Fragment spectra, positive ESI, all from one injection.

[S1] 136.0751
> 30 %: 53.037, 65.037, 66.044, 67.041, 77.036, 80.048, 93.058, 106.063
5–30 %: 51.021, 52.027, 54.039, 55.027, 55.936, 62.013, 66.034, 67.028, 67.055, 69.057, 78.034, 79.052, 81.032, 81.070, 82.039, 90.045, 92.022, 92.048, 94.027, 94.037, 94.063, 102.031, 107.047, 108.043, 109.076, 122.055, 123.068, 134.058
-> Composition C8H10NO+; not identified further. Elutes at 0.5 min.
Fragment ions: 108.043 C6H6NO+ (loss of C2H4); 94.027 C5H4NO+ (loss of C3H6); 92.048 C6H6N+ (loss of C2H4O); 81.070 C6H9+ (loss of C2HNO); 81.032 C5H5O+ (loss of C3H5N); 80.048 C5H6N+ (loss of C3H4O); 78.034 C5H4N+ (loss of C3H6O); 67.055 C5H7+ (loss of C3H3NO); 66.034 C4H4N+ (loss of C4H6O); 65.037 C5H5+ (loss of C3H5NO); 53.037 C4H5+ (loss of C4H5NO)

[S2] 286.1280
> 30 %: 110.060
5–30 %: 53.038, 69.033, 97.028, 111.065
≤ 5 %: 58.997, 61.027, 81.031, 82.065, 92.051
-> Likely formula C13H19NO6 ([M+H]+, ion C13H20NO6+). Elutes at 0.4 min.
Fragment ions: 110.060 C6H8NO+; 97.028 C5H5O2+; 69.033 C4H5O+; 61.027 C2H5O2+; 53.038 C4H5+
Possible structures for C13H19NO6 [M+H]+ (probability): COC1C(CO)OC(Oc2ccc(N)cc2)C(O)C1O (5%); 2-(4-aminophenoxy)-6-(methoxymethyl)oxane-3,4,5-triol, COCC1OC(Oc2ccc(N)cc2)C(O)C(O)C1O (4%); COC1C(O)C(CO)OC(Oc2ccc(N)cc2)C1O (4%); not listed (87%)

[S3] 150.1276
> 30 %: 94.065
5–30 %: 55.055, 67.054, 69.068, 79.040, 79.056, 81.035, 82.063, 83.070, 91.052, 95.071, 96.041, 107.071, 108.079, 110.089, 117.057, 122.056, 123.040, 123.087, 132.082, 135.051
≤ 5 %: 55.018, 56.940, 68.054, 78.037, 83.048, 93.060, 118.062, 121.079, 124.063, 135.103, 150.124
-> Composition C10H16N+; not identified further. Elutes at 1.8 min.
Fragment ions: 108.079 C7H10N+ (loss of C3H6); 94.065 C6H8N+ (loss of C4H8); 69.068 C5H9+ (loss of C5H7N); 67.054 C5H7+ (loss of C5H9N); 55.055 C4H7+ (loss of C6H9N)

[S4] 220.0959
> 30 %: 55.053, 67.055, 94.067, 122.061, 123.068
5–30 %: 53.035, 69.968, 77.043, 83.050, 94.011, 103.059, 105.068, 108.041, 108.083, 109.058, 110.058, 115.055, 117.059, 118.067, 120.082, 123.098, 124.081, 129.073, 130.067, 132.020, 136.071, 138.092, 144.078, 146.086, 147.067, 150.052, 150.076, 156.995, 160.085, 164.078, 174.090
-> Composition C12H14NO3+; not identified further. Elutes at 0.4 min.
Fragment ions: 174.090 C11H12NO+ (loss of CH2O2); 138.092 C8H12NO+ (loss of C4H2O2); 122.061 C7H8NO+ (loss of C5H6O2); 120.082 C8H10N+; 115.055 C9H7+; 110.058 C6H8NO+; 105.068 C8H9+; 83.050 C5H7O+; 67.055 C5H7+; 55.053 C4H7+

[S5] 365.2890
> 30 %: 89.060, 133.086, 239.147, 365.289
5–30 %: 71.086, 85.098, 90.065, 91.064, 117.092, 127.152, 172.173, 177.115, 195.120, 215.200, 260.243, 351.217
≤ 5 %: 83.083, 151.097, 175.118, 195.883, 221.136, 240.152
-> Likely formula C19H40O6 ([M+H]+, ion C19H41O6+). Elutes at 2.2 min.
Fragment ions: 365.289 precursor; 239.147 C10H23O6+; 221.136 C10H21O5+; 215.200 C13H27O2+; 133.086 C6H13O3+; 89.060 C4H9O2+; 71.086 C5H11+
Possible structures for C19H40O6 [M+H]+ (probability): 3,6,9,12,15-Pentaoxatetracosan-1-ol, CCCCCCCCCOCCOCCOCCOCCOCCO (48%); CC(C)CCCCCCOCCOCCOCCOCCOCCO (6%); CCCCCC(C)CCOCCOCCOCCOCCOCCO (4%); CCCCCCC(C)COCCOCCOCCOCCOCCO (4%); not listed (38%)

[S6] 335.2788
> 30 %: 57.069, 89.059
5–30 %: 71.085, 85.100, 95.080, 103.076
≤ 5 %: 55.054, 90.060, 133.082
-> Likely formula C18H38O5 ([M+H]+, ion C18H39O5+). Elutes at 2.4 min.
Fragment ions: 103.076 C5H11O2+; 85.100 C6H13+; 71.085 C5H11+; 57.069 C4H9+
Possible structures for C18H38O5 [M+H]+ (probability): 2-[2-[2-(2-decoxyethoxy)ethoxy]ethoxy]ethanol, CCCCCCCCCCOCCOCCOCCOCCO (46%); 2-[2-[2-[2-(3-methylnonoxy)ethoxy]ethoxy]ethoxy]ethanol, CCCCCCC(C)CCOCCOCCOCCOCCO (6%); not listed (48%)

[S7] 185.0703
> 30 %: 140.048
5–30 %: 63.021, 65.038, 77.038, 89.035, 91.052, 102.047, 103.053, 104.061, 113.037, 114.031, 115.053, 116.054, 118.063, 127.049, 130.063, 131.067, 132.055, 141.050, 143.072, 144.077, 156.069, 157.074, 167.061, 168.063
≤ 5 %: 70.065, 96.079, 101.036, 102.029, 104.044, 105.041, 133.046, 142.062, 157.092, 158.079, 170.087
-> Likely formula C11H8N2O ([M+H]+, ion C11H9N2O+). Elutes at 1.5 min.
Fragment ions: 167.061 C11H7N2+ (loss of H2O); 157.074 C10H9N2+ (loss of CO); 140.048 C10H6N+ (loss of CH3NO); 115.053 C9H7+ (loss of C2H2N2O); 113.037 C9H5+ (loss of C2H4N2O); 103.053 C8H7+ (loss of C3H2N2O); 91.052 C7H7+ (loss of C4H2N2O); 77.038 C6H5+; 65.038 C5H5+; 63.021 C5H3+
Possible structures for C11H8N2O [M+H]+ (probability): Oc1nccc2c1[nH]c1ccccc12 (5%); 2,9-dihydropyrido[3,4-b]indol-3-one, O=c1cc2c(c[nH]1)[nH]c1ccccc12 (4%); 2,5-dihydropyrido[4,3-b]indol-1-one, O=c1[nH]ccc2[nH]c3ccccc3c12 (3%); not listed (88%)

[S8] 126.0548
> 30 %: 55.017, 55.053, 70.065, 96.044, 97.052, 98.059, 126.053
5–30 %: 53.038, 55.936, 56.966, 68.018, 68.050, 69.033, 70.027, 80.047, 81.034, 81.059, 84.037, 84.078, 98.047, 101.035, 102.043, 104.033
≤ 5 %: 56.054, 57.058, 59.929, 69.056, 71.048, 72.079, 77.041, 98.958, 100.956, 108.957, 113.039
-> Composition C6H8NO2+; not identified further. Elutes at 0.7 min.
Fragment ions: 126.053 precursor; 98.059 C5H8NO+ (loss of CO); 96.044 C5H6NO+ (loss of CH2O); 81.034 C5H5O+ (loss of CH3NO); 70.065 C4H8N+ (loss of C2O2); 70.027 C3H4NO+ (loss of C3H4O); 69.033 C4H5O+ (loss of C2H3NO); 68.050 C4H6N+ (loss of C2H2O2); 55.053 C4H7+ (loss of C2HNO2); 55.017 C3H3O+ (loss of C3H5NO); 53.038 C4H5+ (loss of C2H3NO2)

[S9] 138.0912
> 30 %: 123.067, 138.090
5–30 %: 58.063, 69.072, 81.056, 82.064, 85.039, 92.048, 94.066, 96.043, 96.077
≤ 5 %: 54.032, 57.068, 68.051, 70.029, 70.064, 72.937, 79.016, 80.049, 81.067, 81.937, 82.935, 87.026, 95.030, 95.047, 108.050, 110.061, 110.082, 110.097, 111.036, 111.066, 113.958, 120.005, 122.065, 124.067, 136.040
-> Likely formula C8H11NO ([M+H]+, ion C8H12NO+). Elutes at 0.6 min.
Fragment ions: 138.090 precursor; 110.061 C6H8NO+ (loss of C2H4); 96.043 C5H6NO+ (loss of C3H6); 94.066 C6H8N+ (loss of C2H4O); 92.048 C6H6N+ (loss of C2H6O); 82.064 C5H8N+ (loss of C3H4O); 80.049 C5H6N+ (loss of C3H6O); 54.032 C3H4N+ (loss of C5H8O)

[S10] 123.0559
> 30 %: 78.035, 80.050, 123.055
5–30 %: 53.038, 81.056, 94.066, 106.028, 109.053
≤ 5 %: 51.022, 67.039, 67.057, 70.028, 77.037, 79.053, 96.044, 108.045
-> Nicotinamide, C6H6N2O, [M+H]+, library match (level 2). SMILES NC(=O)c1cccnc1. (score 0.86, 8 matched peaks). Elutes at 0.4 min.
Fragment ions: 123.055 precursor; 106.028 C6H4NO+ (loss of NH3); 96.044 C5H6NO+ (loss of HCN); 80.050 C5H6N+ (loss of HNCO); 78.035 C5H4N+ (loss of CH3NO); 53.038 C4H5+ (loss of C2H2N2O); 51.022 C4H3+ (loss of C2H4N2O)

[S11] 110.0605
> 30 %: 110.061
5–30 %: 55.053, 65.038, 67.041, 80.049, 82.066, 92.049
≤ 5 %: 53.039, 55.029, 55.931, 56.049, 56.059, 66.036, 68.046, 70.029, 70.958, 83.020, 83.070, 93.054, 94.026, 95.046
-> C6H7NO, [M+H]+: 6-Methyl-3-hydroxypyridine or an isomer (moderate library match). Cc1ccc(O)cn1. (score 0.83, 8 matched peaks). Elutes at 0.4 min.
Fragment ions: 92.049 C6H6N+ (loss of H2O); 82.066 C5H8N+ (loss of CO); 80.049 C5H6N+ (loss of CH2O); 65.038 C5H5+ (loss of CH3NO); 55.053 C4H7+ (loss of C2HNO); 53.039 C4H5+ (loss of C2H3NO)

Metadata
Sample origin: Antarctic bacteria
Instrument: Agilent QTOF
Title: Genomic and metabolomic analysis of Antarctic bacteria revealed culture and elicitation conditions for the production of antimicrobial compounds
